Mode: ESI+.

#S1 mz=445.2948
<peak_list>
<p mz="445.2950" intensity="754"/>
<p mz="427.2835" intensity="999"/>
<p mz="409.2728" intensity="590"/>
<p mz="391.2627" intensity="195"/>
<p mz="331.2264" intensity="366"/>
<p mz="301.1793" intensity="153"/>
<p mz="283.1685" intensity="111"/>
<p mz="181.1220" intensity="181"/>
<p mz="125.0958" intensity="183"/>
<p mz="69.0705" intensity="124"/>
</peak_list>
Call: Ion formula C27H41O5+; adduct and structure open. RT = 6.4 min.
Peak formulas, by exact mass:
- m/z 69.0705 C5H9+
- m/z 125.0958 C8H13O+
- m/z 181.1220 C11H17O2+
- m/z 283.1685 C19H23O2+
- m/z 301.1793 C19H25O3+
- m/z 331.2264 C21H31O3+
- m/z 391.2627 C27H35O2+ loss of 3 H2O
- m/z 409.2728 C27H37O3+ loss of 2 H2O
- m/z 427.2835 C27H39O4+ loss of H2O
- m/z 445.2950 C27H41O5+ precursor

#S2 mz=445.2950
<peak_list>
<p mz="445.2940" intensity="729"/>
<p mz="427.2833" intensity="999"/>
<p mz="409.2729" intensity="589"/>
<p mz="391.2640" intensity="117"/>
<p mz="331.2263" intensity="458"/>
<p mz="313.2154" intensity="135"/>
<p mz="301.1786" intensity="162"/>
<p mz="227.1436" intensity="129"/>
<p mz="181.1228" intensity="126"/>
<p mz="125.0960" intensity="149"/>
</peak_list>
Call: Ion formula C27H41O5+; adduct and structure open. RT = 6.5 min.
Peak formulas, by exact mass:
- m/z 125.0960 C8H13O+
- m/z 181.1228 C11H17O2+
- m/z 227.1436 C16H19O+
- m/z 301.1786 C19H25O3+
- m/z 313.2154 C21H29O2+
- m/z 331.2263 C21H31O3+
- m/z 391.2640 C27H35O2+ loss of 3 H2O
- m/z 409.2729 C27H37O3+ loss of 2 H2O
- m/z 427.2833 C27H39O4+ loss of H2O
- m/z 445.2940 C27H41O5+ precursor

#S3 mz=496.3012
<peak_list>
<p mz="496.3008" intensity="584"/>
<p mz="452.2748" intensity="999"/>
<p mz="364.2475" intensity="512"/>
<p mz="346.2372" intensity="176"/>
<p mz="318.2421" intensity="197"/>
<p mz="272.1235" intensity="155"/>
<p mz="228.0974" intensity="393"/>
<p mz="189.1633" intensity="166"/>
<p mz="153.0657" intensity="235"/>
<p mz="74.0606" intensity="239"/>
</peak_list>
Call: Ion formula C25H42N3O7+; adduct and structure open. Another ion of the same compound would help confirm this. RT = 6.3 min.
Peak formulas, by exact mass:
- m/z 74.0606 C3H8NO+
- m/z 153.0657 C7H9N2O2+
- m/z 189.1633 C14H21+
- m/z 228.0974 C9H14N3O4+
- m/z 272.1235 C11H18N3O5+
- m/z 318.2421 C20H32NO2+
- m/z 346.2372 C21H32NO3+
- m/z 364.2475 C21H34NO4+
- m/z 452.2748 C23H38N3O6+ loss of C2H4O
- m/z 496.3008 C25H42N3O7+ precursor

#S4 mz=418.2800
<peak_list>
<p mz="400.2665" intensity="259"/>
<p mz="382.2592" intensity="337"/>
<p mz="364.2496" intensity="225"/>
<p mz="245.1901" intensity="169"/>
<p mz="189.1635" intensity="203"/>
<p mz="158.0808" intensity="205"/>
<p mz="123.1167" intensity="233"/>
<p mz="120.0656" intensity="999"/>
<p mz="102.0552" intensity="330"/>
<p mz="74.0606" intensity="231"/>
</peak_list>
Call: Ion C21H40NO7+, likely [M+H]+ of C21H39NO7; structure open. RT = 6.0 min.
Peak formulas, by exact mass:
- m/z 74.0606 C3H8NO+
- m/z 102.0552 C4H8NO2+
- m/z 120.0656 C4H10NO3+
- m/z 123.1167 C9H15+
- m/z 158.0808 C7H12NO3+
- m/z 189.1635 C14H21+
- m/z 364.2496 C21H34NO4+ loss of 3 H2O
- m/z 382.2592 C21H36NO5+ loss of 2 H2O

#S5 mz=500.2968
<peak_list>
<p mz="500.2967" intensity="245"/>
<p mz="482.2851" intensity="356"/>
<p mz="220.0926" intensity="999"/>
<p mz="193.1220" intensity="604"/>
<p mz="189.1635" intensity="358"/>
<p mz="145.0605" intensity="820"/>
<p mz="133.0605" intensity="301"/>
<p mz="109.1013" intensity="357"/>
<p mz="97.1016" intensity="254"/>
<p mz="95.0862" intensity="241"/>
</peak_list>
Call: Ion C24H42N3O8+, likely [M+H]+ of C24H41N3O8; structure open. RT = 6.1 min.
Peak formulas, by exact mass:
- m/z 95.0862 C7H11+
- m/z 97.1016 C7H13+
- m/z 109.1013 C8H13+
- m/z 133.0605 C4H9N2O3+
- m/z 145.0605 C5H9N2O3+
- m/z 189.1635 C14H21+
- m/z 193.1220 C12H17O2+
- m/z 220.0926 C7H14N3O5+
- m/z 482.2851 C24H40N3O7+ loss of H2O
- m/z 500.2967 C24H42N3O8+ precursor

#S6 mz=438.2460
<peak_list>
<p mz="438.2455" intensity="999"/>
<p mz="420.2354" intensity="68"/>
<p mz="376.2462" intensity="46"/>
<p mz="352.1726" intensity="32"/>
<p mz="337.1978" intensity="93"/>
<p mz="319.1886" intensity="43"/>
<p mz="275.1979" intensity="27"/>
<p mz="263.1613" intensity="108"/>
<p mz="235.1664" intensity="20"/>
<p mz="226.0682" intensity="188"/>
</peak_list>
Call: Ion C21H37NNaO7+, likely [M+Na]+ of C21H37NO7; structure open. RT = 6.2 min.
Peak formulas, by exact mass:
- m/z 226.0682 C8H13NNaO5+
- m/z 235.1664 C13H24NaO2+
- m/z 263.1613 C14H24NaO3+
- m/z 275.1979 C16H28NaO2+
- m/z 319.1886 C17H28NaO4+
- m/z 337.1978 C17H30NaO5+
- m/z 352.1726 C16H27NNaO6+ loss of C5H10O
- m/z 376.2462 C20H35NNaO4+ loss of CH2O3
- m/z 420.2354 C21H35NNaO6+ loss of H2O
- m/z 438.2455 C21H37NNaO7+ precursor

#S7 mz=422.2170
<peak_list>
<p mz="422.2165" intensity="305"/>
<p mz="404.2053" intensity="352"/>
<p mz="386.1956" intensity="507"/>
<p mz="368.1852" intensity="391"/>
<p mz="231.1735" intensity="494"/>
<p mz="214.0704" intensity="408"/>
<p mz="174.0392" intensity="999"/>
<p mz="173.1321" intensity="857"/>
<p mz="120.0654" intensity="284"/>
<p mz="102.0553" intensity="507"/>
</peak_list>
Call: Ion formula C22H32NO7+; adduct and structure open. RT = 6.6 min.
Peak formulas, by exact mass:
- m/z 102.0553 C4H8NO2+
- m/z 120.0654 C4H10NO3+
- m/z 173.1321 C13H17+
- m/z 174.0392 C6H8NO5+
- m/z 214.0704 C9H12NO5+
- m/z 231.1735 C16H23O+
- m/z 368.1852 C22H26NO4+ loss of 3 H2O
- m/z 386.1956 C22H28NO5+ loss of 2 H2O
- m/z 404.2053 C22H30NO6+ loss of H2O
- m/z 422.2165 C22H32NO7+ precursor

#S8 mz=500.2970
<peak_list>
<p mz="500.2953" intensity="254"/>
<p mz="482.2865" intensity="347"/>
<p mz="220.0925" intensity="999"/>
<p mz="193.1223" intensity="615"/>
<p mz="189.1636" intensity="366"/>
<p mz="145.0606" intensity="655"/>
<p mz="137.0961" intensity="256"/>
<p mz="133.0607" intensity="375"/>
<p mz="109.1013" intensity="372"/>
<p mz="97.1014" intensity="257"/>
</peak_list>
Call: Ion C24H42N3O8+, likely [M+H]+ of C24H41N3O8; structure open. RT = 6.1 min.
Peak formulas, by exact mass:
- m/z 97.1014 C7H13+
- m/z 109.1013 C8H13+
- m/z 133.0607 C4H9N2O3+
- m/z 137.0961 C9H13O+
- m/z 145.0606 C5H9N2O3+
- m/z 189.1636 C14H21+
- m/z 193.1223 C12H17O2+
- m/z 220.0925 C7H14N3O5+
- m/z 482.2865 C24H40N3O7+ loss of H2O
- m/z 500.2953 C24H42N3O8+ precursor

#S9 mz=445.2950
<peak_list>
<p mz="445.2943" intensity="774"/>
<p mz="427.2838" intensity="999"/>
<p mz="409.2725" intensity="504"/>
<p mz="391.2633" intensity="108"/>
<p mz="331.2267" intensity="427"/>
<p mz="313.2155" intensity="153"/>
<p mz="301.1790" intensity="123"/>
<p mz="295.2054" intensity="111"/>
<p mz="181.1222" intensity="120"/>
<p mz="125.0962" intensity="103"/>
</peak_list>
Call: Ion formula C27H41O5+; adduct and structure open. RT = 6.4 min.
Peak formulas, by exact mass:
- m/z 125.0962 C8H13O+
- m/z 181.1222 C11H17O2+
- m/z 295.2054 C21H27O+
- m/z 301.1790 C19H25O3+
- m/z 313.2155 C21H29O2+
- m/z 331.2267 C21H31O3+
- m/z 391.2633 C27H35O2+ loss of 3 H2O
- m/z 409.2725 C27H37O3+ loss of 2 H2O
- m/z 427.2838 C27H39O4+ loss of H2O
- m/z 445.2943 C27H41O5+ precursor

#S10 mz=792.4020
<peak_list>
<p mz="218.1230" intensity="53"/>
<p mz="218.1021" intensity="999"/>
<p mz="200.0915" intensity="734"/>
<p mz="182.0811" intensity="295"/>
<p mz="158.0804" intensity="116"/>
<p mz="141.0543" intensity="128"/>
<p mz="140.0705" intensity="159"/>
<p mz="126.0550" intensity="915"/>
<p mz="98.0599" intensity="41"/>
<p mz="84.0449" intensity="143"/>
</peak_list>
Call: Unassigned. RT = 6.2 min

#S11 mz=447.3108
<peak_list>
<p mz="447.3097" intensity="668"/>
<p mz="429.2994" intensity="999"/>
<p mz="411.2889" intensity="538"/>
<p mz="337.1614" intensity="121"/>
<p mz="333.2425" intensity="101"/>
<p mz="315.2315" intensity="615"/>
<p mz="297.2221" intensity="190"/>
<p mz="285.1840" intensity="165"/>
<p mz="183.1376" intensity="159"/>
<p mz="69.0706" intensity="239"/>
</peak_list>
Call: Ion formula C27H43O5+; adduct and structure open. RT = 6.5 min.
Peak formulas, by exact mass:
- m/z 69.0706 C5H9+
- m/z 183.1376 C11H19O2+
- m/z 285.1840 C19H25O2+
- m/z 297.2221 C21H29O+
- m/z 315.2315 C21H31O2+
- m/z 333.2425 C21H33O3+
- m/z 411.2889 C27H39O3+ loss of 2 H2O
- m/z 429.2994 C27H41O4+ loss of H2O
- m/z 447.3097 C27H43O5+ precursor

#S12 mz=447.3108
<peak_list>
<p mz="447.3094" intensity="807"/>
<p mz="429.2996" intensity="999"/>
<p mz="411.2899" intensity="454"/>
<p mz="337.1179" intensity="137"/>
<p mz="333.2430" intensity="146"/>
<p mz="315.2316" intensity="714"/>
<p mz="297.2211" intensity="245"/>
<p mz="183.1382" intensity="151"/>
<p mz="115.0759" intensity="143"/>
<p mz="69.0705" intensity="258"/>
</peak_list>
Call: Ion formula C27H43O5+; adduct and structure open. RT = 6.5 min.
Peak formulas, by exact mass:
- m/z 69.0705 C5H9+
- m/z 115.0759 C6H11O2+
- m/z 183.1382 C11H19O2+
- m/z 297.2211 C21H29O+
- m/z 315.2316 C21H31O2+
- m/z 333.2430 C21H33O3+
- m/z 411.2899 C27H39O3+ loss of 2 H2O
- m/z 429.2996 C27H41O4+ loss of H2O
- m/z 447.3094 C27H43O5+ precursor

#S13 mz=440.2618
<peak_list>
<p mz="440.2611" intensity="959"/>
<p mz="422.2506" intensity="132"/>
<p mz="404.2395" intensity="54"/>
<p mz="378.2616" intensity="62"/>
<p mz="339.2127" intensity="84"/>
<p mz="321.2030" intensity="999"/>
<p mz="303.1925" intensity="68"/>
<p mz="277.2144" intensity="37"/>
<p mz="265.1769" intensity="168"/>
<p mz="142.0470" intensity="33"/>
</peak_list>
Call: Ion C21H39NNaO7+, likely [M+Na]+ of C21H39NO7; structure open. RT = 6.0 min.
Peak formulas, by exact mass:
- m/z 265.1769 C14H26NaO3+
- m/z 303.1925 C17H28NaO3+
- m/z 321.2030 C17H30NaO4+
- m/z 339.2127 C17H32NaO5+
- m/z 378.2616 C20H37NNaO4+ loss of CH2O3
- m/z 422.2506 C21H37NNaO6+ loss of H2O
- m/z 440.2611 C21H39NNaO7+ precursor

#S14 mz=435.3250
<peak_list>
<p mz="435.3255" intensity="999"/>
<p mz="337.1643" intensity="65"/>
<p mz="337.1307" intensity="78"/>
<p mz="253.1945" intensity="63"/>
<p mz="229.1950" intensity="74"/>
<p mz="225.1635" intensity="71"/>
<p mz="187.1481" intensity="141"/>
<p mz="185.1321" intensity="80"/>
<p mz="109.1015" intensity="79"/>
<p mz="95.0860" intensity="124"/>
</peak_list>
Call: Ion formula C30H43O2+; adduct and structure open. RT = 6.3 min.
Peak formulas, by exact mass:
- m/z 95.0860 C7H11+
- m/z 109.1015 C8H13+
- m/z 185.1321 C14H17+
- m/z 187.1481 C14H19+
- m/z 225.1635 C17H21+
- m/z 229.1950 C17H25+
- m/z 253.1945 C19H25+
- m/z 435.3255 C30H43O2+ precursor

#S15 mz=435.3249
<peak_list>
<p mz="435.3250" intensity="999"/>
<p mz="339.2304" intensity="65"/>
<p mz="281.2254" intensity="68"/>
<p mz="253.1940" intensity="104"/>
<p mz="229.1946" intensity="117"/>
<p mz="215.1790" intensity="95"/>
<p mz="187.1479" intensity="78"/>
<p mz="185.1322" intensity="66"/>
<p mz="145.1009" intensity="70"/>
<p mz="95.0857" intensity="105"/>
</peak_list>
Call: Ion formula C30H43O2+; adduct and structure open. RT = 6.3 min.
Peak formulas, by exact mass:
- m/z 95.0857 C7H11+
- m/z 145.1009 C11H13+
- m/z 185.1322 C14H17+
- m/z 187.1479 C14H19+
- m/z 215.1790 C16H23+
- m/z 229.1946 C17H25+
- m/z 253.1940 C19H25+
- m/z 281.2254 C21H29+
- m/z 435.3250 C30H43O2+ precursor

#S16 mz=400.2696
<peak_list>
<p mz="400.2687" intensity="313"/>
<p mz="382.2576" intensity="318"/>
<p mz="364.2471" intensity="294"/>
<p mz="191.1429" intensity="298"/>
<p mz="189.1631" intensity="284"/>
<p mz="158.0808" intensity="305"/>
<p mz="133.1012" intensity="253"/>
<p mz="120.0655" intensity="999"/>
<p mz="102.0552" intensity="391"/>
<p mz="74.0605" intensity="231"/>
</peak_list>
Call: Ion formula C21H38NO6+; adduct and structure open. Class: Carboxylic acids and derivatives. RT = 6.0 min.
Peak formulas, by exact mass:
- m/z 74.0605 C3H8NO+
- m/z 102.0552 C4H8NO2+
- m/z 120.0655 C4H10NO3+
- m/z 133.1012 C10H13+
- m/z 158.0808 C7H12NO3+
- m/z 189.1631 C14H21+
- m/z 191.1429 C13H19O+
- m/z 364.2471 C21H34NO4+ loss of 2 H2O
- m/z 382.2576 C21H36NO5+ loss of H2O
- m/z 400.2687 C21H38NO6+ precursor

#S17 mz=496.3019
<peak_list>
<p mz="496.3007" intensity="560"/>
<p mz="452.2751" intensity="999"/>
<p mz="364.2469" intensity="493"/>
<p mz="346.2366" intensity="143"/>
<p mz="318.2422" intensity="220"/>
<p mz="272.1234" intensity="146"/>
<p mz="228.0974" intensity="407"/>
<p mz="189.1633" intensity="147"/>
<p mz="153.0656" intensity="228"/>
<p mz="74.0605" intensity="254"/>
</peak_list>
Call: Ion formula C25H42N3O7+; adduct and structure open. Another ion of the same compound would help confirm this. RT = 6.3 min.
Peak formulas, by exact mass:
- m/z 74.0605 C3H8NO+
- m/z 153.0656 C7H9N2O2+
- m/z 189.1633 C14H21+
- m/z 228.0974 C9H14N3O4+
- m/z 272.1234 C11H18N3O5+
- m/z 318.2422 C20H32NO2+
- m/z 346.2366 C21H32NO3+
- m/z 364.2469 C21H34NO4+
- m/z 452.2751 C23H38N3O6+ loss of C2H4O
- m/z 496.3007 C25H42N3O7+ precursor

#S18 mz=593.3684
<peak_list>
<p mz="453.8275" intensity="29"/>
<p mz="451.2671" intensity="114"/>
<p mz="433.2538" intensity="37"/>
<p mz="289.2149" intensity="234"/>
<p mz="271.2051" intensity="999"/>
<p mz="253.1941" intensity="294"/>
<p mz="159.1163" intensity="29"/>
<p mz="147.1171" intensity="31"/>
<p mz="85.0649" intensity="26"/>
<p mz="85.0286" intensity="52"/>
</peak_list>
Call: Ion C33H53O9+, likely [M+H]+ of C33H52O9; structure open. Class: Steroids and steroid derivatives. RT = 6.5 min.
Peak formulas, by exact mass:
- m/z 85.0286 C4H5O2+
- m/z 253.1941 C19H25+
- m/z 271.2051 C19H27O+

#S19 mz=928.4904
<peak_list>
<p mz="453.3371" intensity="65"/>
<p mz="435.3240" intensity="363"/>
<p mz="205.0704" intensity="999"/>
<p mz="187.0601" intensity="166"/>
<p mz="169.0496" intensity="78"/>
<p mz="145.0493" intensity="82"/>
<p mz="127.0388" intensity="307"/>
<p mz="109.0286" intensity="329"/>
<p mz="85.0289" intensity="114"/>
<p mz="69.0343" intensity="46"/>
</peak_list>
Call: Ion C46H74NO18+, likely [M+NH4]+ of C46H70O18; structure open. RT = 6.4 min.
Peak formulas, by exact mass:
- m/z 69.0343 C4H5O+
- m/z 85.0289 C4H5O2+
- m/z 109.0286 C6H5O2+
- m/z 127.0388 C6H7O3+
- m/z 145.0493 C6H9O4+
- m/z 169.0496 C8H9O4+
- m/z 187.0601 C8H11O5+
- m/z 205.0704 C8H13O6+
- m/z 435.3240 C30H43O2+
- m/z 453.3371 C30H45O3+

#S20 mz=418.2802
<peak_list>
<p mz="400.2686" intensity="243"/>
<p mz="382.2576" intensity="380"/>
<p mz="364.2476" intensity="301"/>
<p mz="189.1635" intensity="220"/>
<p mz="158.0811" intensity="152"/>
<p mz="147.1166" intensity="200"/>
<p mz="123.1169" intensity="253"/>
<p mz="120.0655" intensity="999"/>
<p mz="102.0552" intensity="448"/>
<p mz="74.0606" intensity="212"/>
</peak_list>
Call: Ion C21H40NO7+, likely [M+H]+ of C21H39NO7; structure open. RT = 6.0 min.
Peak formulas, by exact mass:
- m/z 74.0606 C3H8NO+
- m/z 102.0552 C4H8NO2+
- m/z 120.0655 C4H10NO3+
- m/z 123.1169 C9H15+
- m/z 147.1166 C11H15+
- m/z 158.0811 C7H12NO3+
- m/z 189.1635 C14H21+
- m/z 364.2476 C21H34NO4+ loss of 3 H2O
- m/z 382.2576 C21H36NO5+ loss of 2 H2O
- m/z 400.2686 C21H38NO6+ loss of H2O

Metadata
Organism or sample type: Neoregelia carolinae
MS platform: Orbitrap Fusion
This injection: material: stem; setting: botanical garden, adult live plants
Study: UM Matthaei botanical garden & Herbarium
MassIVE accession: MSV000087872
